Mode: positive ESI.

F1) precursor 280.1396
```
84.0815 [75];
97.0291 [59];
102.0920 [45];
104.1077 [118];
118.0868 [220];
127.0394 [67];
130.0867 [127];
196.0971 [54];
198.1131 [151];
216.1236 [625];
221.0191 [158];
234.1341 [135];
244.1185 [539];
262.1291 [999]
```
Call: Level 3: related to the [M+H]+ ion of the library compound, CC(C)CC(NC(C=O)C(O)C(O)C(O)CO)C(=O)O, with -CH2 (-14.0157 Da). (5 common, 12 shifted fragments) So [M+H]+ of C11H21NO7. Treat the relationship as a lead only. RT = 0.7 min.
Peak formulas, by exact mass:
  262.1291 = C11H20NO6+ loss of H2O
  244.1185 = C11H18NO5+ loss of 2 H2O
  234.1341 = C10H20NO5+ loss of CH2O2
  216.1236 = C10H18NO4+ loss of CH2O2 + H2O
  198.1131 = C10H16NO3+ loss of CH6O4
  196.0971 = C10H14NO3+ loss of CH8O4
  127.0394 = C6H7O3+
  118.0868 = C5H12NO2+
  97.0291 = C5H5O2+

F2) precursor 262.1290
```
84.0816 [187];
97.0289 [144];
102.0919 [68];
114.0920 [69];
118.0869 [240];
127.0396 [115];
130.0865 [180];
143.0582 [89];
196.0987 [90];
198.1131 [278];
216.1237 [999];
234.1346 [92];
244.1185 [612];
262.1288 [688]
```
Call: Composition C11H20NO6+; not identified further. Class: Carboxylic acids and derivatives. Estimated probability 1.00. Possibly an in-source product of F1. RT = 0.7 min.
Peak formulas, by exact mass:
  262.1288 = C11H20NO6+ (precursor)
  244.1185 = C11H18NO5+ loss of H2O
  234.1346 = C10H20NO5+ loss of CO
  216.1237 = C10H18NO4+ loss of CH2O2
  198.1131 = C10H16NO3+ loss of CH2O2 + H2O
  196.0987 = C10H14NO3+ loss of CH6O3
  130.0865 = C6H12NO2+
  127.0396 = C6H7O3+
  118.0869 = C5H12NO2+
  114.0920 = C6H12NO+
  102.0919 = C5H12NO+
  97.0289 = C5H5O2+
  84.0816 = C5H10N+

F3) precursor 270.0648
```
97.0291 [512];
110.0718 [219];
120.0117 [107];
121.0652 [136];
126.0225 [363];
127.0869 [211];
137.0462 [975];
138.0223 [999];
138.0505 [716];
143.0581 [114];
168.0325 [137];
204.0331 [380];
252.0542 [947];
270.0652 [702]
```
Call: Composition C8H16NO7S+; not identified further. Estimated probability 1.00. RT = 0.6 min.
Peak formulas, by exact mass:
  270.0652 = C8H16NO7S+ (precursor)
  252.0542 = C8H14NO6S+ loss of H2O
  204.0331 = C7H10NO4S+ loss of CH6O3
  168.0325 = C4H10NO4S+
  138.0223 = C3H8NO3S+
  137.0462 = C4H9O5+
  126.0225 = C2H8NO3S+
  121.0652 = C8H9O+
  120.0117 = C3H6NO2S+
  97.0291 = C5H5O2+
Chance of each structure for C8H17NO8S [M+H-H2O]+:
  O=C(CNCCS(=O)(=O)O)C(O)C(O)C(O)CO, p=48%
  O=CC(NCCS(=O)(=O)O)C(O)C(O)C(O)CO (in silico), p=4%
  something else, p=48%

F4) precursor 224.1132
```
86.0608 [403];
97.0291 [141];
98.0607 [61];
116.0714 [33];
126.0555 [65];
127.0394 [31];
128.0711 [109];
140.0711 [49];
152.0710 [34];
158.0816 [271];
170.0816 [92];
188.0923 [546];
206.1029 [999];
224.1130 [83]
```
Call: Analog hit: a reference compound | CC(O)CNC(C=O)C(O)C(O)C(O)CO | [M+H]+ | delta -14.0157 | -CH2. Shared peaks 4, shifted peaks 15. So [M+H]+ of C8H17NO6. Most simply one CH2 fewer (demethylated form or lower homolog), position undetermined. RT = 0.6 min.
Peak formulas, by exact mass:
  224.1130 = C8H18NO6+ (precursor)
  206.1029 = C8H16NO5+ loss of H2O
  188.0923 = C8H14NO4+ loss of 2 H2O
  170.0816 = C8H12NO3+ loss of 3 H2O
  158.0816 = C7H12NO3+ loss of CH6O3
  152.0710 = C8H10NO2+ loss of H8O4
  140.0711 = C7H10NO2+ loss of CH8O4
  128.0711 = C6H10NO2+ loss of C2H8O4
  127.0394 = C6H7O3+ loss of C2H11NO3
  126.0555 = C6H8NO2+ loss of C2H10O4
  116.0714 = C5H10NO2+
  98.0607 = C5H8NO+
  97.0291 = C5H5O2+
  86.0608 = C4H8NO+

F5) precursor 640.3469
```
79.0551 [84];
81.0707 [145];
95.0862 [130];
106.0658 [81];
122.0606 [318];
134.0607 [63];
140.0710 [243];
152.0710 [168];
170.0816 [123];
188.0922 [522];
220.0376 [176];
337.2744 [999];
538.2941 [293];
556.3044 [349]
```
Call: C29H55NO12P+; most likely C29H54NO12P as [M+H]+. No structure assigned. Estimated probability 0.93. RT = 5.3 min.
Peak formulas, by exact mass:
  337.2744 = C21H37O3+
  220.0376 = C7H11NO5P+
  188.0922 = C8H14NO4+
  170.0816 = C8H12NO3+
  152.0710 = C8H10NO2+
  140.0710 = C7H10NO2+
  134.0607 = C8H8NO+
  122.0606 = C7H8NO+
  106.0658 = C7H8N+
  95.0862 = C7H11+
  81.0707 = C6H9+
  79.0551 = C6H7+
Chance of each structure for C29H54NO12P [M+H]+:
  CCCCCC=CCC=CCCCCCCCC(=O)OCC(O)COP(=O)(O)OCCNCC1(O)OCC(O)C(O)C1O, p=39%
  CCCCCC=CCC=CCCCCCCCC(=O)OC(CO)COP(=O)(O)OCCNCC1(O)OCC(O)C(O)C1O, p=27%
  Hexosyl LPE 18:2, CCCCCC=CCC=CCCCCCCCC(=O)OC(CO)COP(=O)(O)OCCNC1OC(CO)C(O)C(O)C1O, p=6%
  something else, p=28%

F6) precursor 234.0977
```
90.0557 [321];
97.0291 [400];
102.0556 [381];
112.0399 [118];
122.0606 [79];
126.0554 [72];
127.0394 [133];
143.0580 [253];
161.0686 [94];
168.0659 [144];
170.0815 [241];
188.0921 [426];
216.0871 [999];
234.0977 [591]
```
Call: Composition C9H16NO6+; not identified further. Class: Carboxylic acids and derivatives. Estimated probability 1.00. RT = 0.6 min.
Peak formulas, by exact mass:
  234.0977 = C9H16NO6+ (precursor)
  216.0871 = C9H14NO5+ loss of H2O
  188.0921 = C8H14NO4+ loss of CH2O2
  170.0815 = C8H12NO3+ loss of CH2O2 + H2O
  168.0659 = C8H10NO3+ loss of CH6O3
  127.0394 = C6H7O3+
  126.0554 = C6H8NO2+
  122.0606 = C7H8NO+
  112.0399 = C5H6NO2+
  102.0556 = C4H8NO2+
  97.0291 = C5H5O2+
  90.0557 = C3H8NO2+

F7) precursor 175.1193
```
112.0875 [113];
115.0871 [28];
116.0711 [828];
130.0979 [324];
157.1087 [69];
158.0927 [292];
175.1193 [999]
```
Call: Composition C6H15N4O2+; not identified further. Class: Carboxylic acids and derivatives. Estimated probability 1.00. RT = 0.6 min.
Peak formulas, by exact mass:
  175.1193 = C6H15N4O2+ (precursor)
  158.0927 = C6H12N3O2+ loss of NH3
  157.1087 = C6H13N4O+ loss of H2O
  130.0979 = C5H12N3O+ loss of CH3NO
  116.0711 = C5H10NO2+ loss of CH5N3
  112.0875 = C5H10N3+ loss of CH5NO2

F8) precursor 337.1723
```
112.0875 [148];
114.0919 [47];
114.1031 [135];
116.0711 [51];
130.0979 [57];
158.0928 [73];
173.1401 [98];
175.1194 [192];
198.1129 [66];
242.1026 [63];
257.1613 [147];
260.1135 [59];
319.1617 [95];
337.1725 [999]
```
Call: C12H25N4O7+; most likely C12H24N4O7 as [M+H]+. No structure assigned. Estimated probability 0.96. RT = 0.6 min.
Peak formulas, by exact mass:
  337.1725 = C12H25N4O7+ (precursor)
  242.1026 = C9H14N4O4+•
  198.1129 = C10H16NO3+
  175.1194 = C6H15N4O2+
  173.1401 = C7H17N4O+
  158.0928 = C6H12N3O2+
  130.0979 = C5H12N3O+
  116.0711 = C5H10NO2+
  114.1031 = C5H12N3+
  112.0875 = C5H10N3+
Chance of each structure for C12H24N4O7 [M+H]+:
  N2-Fructopyranosylarginine, N=C(N)NCCCC(NCC1(O)OCC(O)C(O)C1O)C(=O)O, p=17%
  NC(N)=NCCCC(NC(C=O)C(O)C(O)C(O)CO)C(=O)O (in silico), p=8%
  NC(N)=NCCCC(NC1C(O)OC(CO)C(O)C1O)C(=O)O, p=7%
  NC(N)=NCCCC(NCC(=O)C(O)C(O)C(O)CO)C(=O)O, p=6%
  something else, p=62%

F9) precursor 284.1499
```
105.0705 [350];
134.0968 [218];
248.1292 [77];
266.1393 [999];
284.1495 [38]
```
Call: C14H22NO5+; most likely C14H21NO5 as [M+H]+. No structure assigned. Estimated probability 0.98. RT = 1.1 min.
Peak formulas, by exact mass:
  284.1495 = C14H22NO5+ (precursor)
  266.1393 = C14H20NO4+ loss of H2O
  248.1292 = C14H18NO3+ loss of 2 H2O
  134.0968 = C9H12N+
  105.0705 = C8H9+
Chance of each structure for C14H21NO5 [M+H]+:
  3,4,5,6-tetrahydroxy-2-(2-phenylethylamino)hexanal, O=CC(NCCc1ccccc1)C(O)C(O)C(O)CO, p=14%
  OCC1OC(O)(CNCCc2ccccc2)C(O)C1O (in silico), p=5%
  OC1COC(O)(CNCCc2ccccc2)C(O)C1O (in silico), p=5%
  OCC1(O)OC(CNCCc2ccccc2)C(O)C1O, p=3%
  something else, p=73%

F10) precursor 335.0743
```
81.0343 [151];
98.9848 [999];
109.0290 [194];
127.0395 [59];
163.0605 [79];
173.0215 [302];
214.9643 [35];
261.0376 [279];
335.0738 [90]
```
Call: C9H20O11P+; most likely C9H19O11P as [M+H]+. No structure assigned. Class: Glycerophospholipids. Estimated probability 1.00. RT = 0.7 min.
Peak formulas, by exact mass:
  335.0738 = C9H20O11P+ (precursor)
  261.0376 = C6H14O9P+ loss of C3H6O2
  173.0215 = C3H10O6P+
  163.0605 = C6H11O5+
  127.0395 = C6H7O3+
  109.0290 = C6H5O2+
  98.9848 = H4O4P+
  81.0343 = C5H5O+
Chance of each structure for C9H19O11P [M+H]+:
  Glycerylphosphoinositol, O=P(O)(OCC(O)CO)OC1C(O)C(O)C(O)C(O)C1O, p=39%
  O=P(O)(OCC(O)CO)OC1OC(CO)C(O)C(O)C1O, p=4%
  O=P(O)(OC(CO)CO)OC1C(O)C(O)C(O)C(O)C1O (in silico), p=3%
  something else, p=54%

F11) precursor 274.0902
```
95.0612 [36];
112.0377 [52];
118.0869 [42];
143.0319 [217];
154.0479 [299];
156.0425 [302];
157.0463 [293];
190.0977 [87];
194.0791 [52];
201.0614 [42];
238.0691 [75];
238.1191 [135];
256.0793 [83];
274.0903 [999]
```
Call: Composition C9H17NNaO7+; not identified further. Estimated probability 0.96. RT = 0.6 min.
Peak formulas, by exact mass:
  274.0903 = C9H17NNaO7+ (precursor)
  194.0791 = C8H13NNaO3+ loss of CH4O4
  154.0479 = C5H9NNaO3+
  143.0319 = C4H8NaO4+
  118.0869 = C5H12NO2+
  112.0377 = C3H7NNaO2+

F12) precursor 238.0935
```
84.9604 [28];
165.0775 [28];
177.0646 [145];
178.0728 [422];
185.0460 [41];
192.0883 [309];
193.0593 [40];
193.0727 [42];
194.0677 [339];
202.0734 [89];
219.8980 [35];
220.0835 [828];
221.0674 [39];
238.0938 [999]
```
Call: [M+H]+, C9H11N5O3, CC(O)C(O)c1cnc2[nH]c(N)nc(=O)c2n1, Biopterin [level 2]. Class: Pteridines and derivatives. RT = 0.8 min.
Peak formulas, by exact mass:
  238.0938 = C9H12N5O3+ (precursor)
  221.0674 = C9H9N4O3+ loss of NH3
  220.0835 = C9H10N5O2+ loss of H2O
  202.0734 = C9H8N5O+ loss of 2 H2O
  194.0677 = C7H8N5O2+ loss of C2H4O
  193.0727 = C8H9N4O2+ loss of CH3NO
  192.0883 = C8H10N5O+ loss of CH2O2
  185.0460 = C9H5N4O+ loss of 2 H2O + NH3
  178.0728 = C7H8N5O+ loss of C2H4O2
  177.0646 = C7H7N5O+•
  165.0775 = C7H9N4O+ loss of C2H3NO2

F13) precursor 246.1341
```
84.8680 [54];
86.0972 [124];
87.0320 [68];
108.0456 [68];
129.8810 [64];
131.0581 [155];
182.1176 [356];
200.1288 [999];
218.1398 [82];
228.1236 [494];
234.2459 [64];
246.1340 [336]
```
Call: Composition C11H20NO5+; not identified further. Class: Carboxylic acids and derivatives. Estimated probability 1.00. RT = 0.9 min.
Peak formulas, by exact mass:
  246.1340 = C11H20NO5+ (precursor)
  228.1236 = C11H18NO4+ loss of H2O
  218.1398 = C10H20NO4+ loss of CO
  200.1288 = C10H18NO3+ loss of CH2O2
  108.0456 = C6H6NO+
  86.0972 = C5H12N+

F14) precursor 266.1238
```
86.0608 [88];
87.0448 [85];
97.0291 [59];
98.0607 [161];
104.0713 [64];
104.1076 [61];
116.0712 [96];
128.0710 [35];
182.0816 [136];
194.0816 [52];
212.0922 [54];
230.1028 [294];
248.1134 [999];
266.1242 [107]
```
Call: Level 3: related to the [M+H]+ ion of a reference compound, O=CC(NCC(O)CO)C(O)C(O)C(O)CO, with +C (+12.0000 Da). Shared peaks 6, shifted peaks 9. Ion C10H20NO7+, neutral C10H19NO7. The link is tentative. RT = 0.6 min.
Peak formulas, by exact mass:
  266.1242 = C10H20NO7+ (precursor)
  248.1134 = C10H18NO6+ loss of H2O
  230.1028 = C10H16NO5+ loss of 2 H2O
  212.0922 = C10H14NO4+ loss of 3 H2O
  194.0816 = C10H12NO3+ loss of H8O4
  182.0816 = C9H12NO3+ loss of CH8O4
  128.0710 = C6H10NO2+
  116.0712 = C5H10NO2+
  104.0713 = C4H10NO2+
  98.0607 = C5H8NO+
  97.0291 = C5H5O2+
  86.0608 = C4H8NO+

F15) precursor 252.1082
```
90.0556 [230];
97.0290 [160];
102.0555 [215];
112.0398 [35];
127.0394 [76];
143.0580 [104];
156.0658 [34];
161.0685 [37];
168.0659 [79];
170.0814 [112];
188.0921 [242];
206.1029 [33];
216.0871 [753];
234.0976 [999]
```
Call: C9H18NO7+; most likely C9H17NO7 as [M+H]+. No structure assigned. Class: Carboxylic acids and derivatives. Estimated probability 0.99. RT = 0.6 min.
Peak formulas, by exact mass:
  234.0976 = C9H16NO6+ loss of H2O
  216.0871 = C9H14NO5+ loss of 2 H2O
  188.0921 = C8H14NO4+ loss of CH2O2 + H2O
  170.0814 = C8H12NO3+ loss of CH6O4
  168.0659 = C8H10NO3+ loss of CH8O4
  127.0394 = C6H7O3+
  102.0555 = C4H8NO2+
  97.0290 = C5H5O2+
  90.0556 = C3H8NO2+
Chance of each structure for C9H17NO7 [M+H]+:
  N-(1-Deoxy-1-fructosyl)alanine, CC(NCC1(O)OC(CO)C(O)C1O)C(=O)O, p=21%
  N-(1-deoxy-fructopyranos-1-yl)-alanine betaine, CC(NCC1(O)OCC(O)C(O)C1O)C(=O)O, p=16%
  CC(NC(C=O)C(O)C(O)C(O)CO)C(=O)O, p=14%
  CC(NCC(=O)C(O)C(O)C(O)CO)C(=O)O, p=4%
  something else, p=45%

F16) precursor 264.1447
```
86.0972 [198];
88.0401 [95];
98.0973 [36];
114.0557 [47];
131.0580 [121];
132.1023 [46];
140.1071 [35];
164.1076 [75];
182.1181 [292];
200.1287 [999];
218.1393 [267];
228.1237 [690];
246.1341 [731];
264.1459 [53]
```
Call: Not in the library, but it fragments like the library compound (CC(C)CC(NC(C=O)C(O)C(O)C(O)CO)C(=O)O) offset by -30.0106 = -CH2O. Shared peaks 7, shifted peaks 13. Formula C11H21NO6, [M+H]+. Treat the relationship as a lead only. RT = 0.8 min.
Peak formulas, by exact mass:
  264.1459 = C11H22NO6+ (precursor)
  246.1341 = C11H20NO5+ loss of H2O
  228.1237 = C11H18NO4+ loss of 2 H2O
  218.1393 = C10H20NO4+ loss of CH2O2
  200.1287 = C10H18NO3+ loss of CH2O2 + H2O
  182.1181 = C10H16NO2+ loss of CH6O4
  164.1076 = C10H14NO+
  140.1071 = C8H14NO+
  132.1023 = C6H14NO2+
  114.0557 = C5H8NO2+
  98.0973 = C6H12N+
  88.0401 = C3H6NO2+
  86.0972 = C5H12N+

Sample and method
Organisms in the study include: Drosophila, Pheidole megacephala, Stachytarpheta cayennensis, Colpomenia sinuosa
Mass spectrometer: Q Exactive
Preparation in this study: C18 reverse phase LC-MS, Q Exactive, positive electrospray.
Extract: methanol-water (4:1)
Method: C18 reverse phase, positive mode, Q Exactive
Latitude and longitude as deposited: 21.63 N, 158.04 W
Material: insect
Project: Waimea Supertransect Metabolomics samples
